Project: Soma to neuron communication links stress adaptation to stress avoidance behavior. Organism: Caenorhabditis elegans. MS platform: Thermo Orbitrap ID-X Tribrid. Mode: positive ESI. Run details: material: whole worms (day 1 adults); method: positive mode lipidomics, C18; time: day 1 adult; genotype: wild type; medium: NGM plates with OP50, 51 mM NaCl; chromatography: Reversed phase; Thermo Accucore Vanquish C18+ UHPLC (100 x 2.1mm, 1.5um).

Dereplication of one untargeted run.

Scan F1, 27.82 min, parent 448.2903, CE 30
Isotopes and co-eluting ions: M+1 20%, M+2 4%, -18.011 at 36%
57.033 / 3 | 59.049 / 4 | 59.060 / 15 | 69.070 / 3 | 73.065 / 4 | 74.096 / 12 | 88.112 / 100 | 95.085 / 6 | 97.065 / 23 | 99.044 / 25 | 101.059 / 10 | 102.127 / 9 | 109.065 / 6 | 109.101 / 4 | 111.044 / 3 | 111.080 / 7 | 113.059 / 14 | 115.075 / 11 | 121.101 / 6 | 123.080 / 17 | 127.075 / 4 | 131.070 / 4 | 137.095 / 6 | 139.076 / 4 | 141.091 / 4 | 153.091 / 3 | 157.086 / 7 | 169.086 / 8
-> Ion formula C22H42NO8+; adduct and structure open.
Fragment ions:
- 169.086 C9H13O3+
- 157.086 C8H13O3+
- 141.091 C8H13O2+
- 137.095 C9H13O+
- 131.070 C6H11O3+
- 127.075 C7H11O2+
- 123.080 C8H11O+
- 121.101 C9H13+
- 115.075 C6H11O2+
- 113.059 C6H9O2+
- 111.080 C7H11O+
- 109.101 C8H13+
- 109.065 C7H9O+
- 101.059 C5H9O2+
- 99.044 C5H7O2+
- 97.065 C6H9O+
- 95.085 C7H11+

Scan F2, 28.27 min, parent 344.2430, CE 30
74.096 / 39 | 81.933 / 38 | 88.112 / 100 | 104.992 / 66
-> Ion formula C18H34NO5+; adduct and structure open.
Fragment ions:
- 88.112 C5H14N+
- 74.096 C4H12N+

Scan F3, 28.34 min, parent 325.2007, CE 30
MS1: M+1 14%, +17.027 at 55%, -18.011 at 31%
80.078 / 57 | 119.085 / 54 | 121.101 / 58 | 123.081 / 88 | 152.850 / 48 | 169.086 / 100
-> Ion formula C18H29O5+; adduct and structure open.
Fragment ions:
- 169.086 C9H13O3+
- 123.081 C8H11O+
- 121.101 C9H13+
- 119.085 C9H11+

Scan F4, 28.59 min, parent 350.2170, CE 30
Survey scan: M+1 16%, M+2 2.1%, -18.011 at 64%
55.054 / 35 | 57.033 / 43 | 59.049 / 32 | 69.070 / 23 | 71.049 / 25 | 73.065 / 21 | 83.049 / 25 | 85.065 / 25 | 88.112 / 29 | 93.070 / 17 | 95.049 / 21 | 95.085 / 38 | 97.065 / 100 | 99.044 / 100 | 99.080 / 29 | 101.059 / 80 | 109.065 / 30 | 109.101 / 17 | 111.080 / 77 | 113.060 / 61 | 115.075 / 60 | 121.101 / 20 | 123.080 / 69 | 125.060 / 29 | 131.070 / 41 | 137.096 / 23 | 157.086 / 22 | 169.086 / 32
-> Ion formula C16H32NO7+; adduct and structure open.
Fragment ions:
- 169.086 C9H13O3+
- 157.086 C8H13O3+
- 137.096 C9H13O+
- 131.070 C6H11O3+
- 125.060 C7H9O2+
- 123.080 C8H11O+
- 121.101 C9H13+
- 115.075 C6H11O2+
- 113.060 C6H9O2+
- 111.080 C7H11O+
- 109.101 C8H13+
- 109.065 C7H9O+
- 101.059 C5H9O2+
- 99.080 C6H11O+
- 99.044 C5H7O2+
- 97.065 C6H9O+
- 95.085 C7H11+
- 95.049 C6H7O+
- 93.070 C7H9+
- 85.065 C5H9O+
- 83.049 C5H7O+
- 73.065 C4H9O+
- 71.049 C4H7O+
- 69.070 C5H9+
- 59.049 C3H7O+
- 57.033 C3H5O+
- 55.054 C4H7+

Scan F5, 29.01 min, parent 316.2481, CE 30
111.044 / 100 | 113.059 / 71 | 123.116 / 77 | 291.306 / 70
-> Ion formula C17H34NO4+; adduct and structure open.
Fragment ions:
- 123.116 C9H15+
- 113.059 C6H9O2+
- 111.044 C6H7O2+

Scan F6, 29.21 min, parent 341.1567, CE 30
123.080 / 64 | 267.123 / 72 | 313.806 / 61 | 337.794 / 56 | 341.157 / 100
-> Ion formula C15H26NaO7+; adduct and structure open. Another ion of the same compound would help confirm this.
Fragment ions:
- 341.157 C15H26NaO7+ precursor
- 267.123 C14H19O5+ (loss of CH7NaO2)
- 123.080 C8H11O+

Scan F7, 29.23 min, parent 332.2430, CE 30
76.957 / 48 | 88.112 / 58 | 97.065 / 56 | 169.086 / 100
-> Ion formula C17H34NO5+; adduct and structure open.
Fragment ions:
- 169.086 C9H13O3+
- 97.065 C6H9O+
- 88.112 C5H14N+

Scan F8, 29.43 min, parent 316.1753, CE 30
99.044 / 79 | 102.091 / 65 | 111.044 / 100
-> Ion formula C15H26NO6+; adduct and structure open.
Fragment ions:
- 111.044 C6H7O2+
- 102.091 C5H12NO+
- 99.044 C5H7O2+

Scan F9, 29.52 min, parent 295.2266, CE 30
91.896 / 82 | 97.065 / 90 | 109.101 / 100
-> Ion formula C18H31O3+; adduct and structure open.
Fragment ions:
- 109.101 C8H13+
- 97.065 C6H9O+
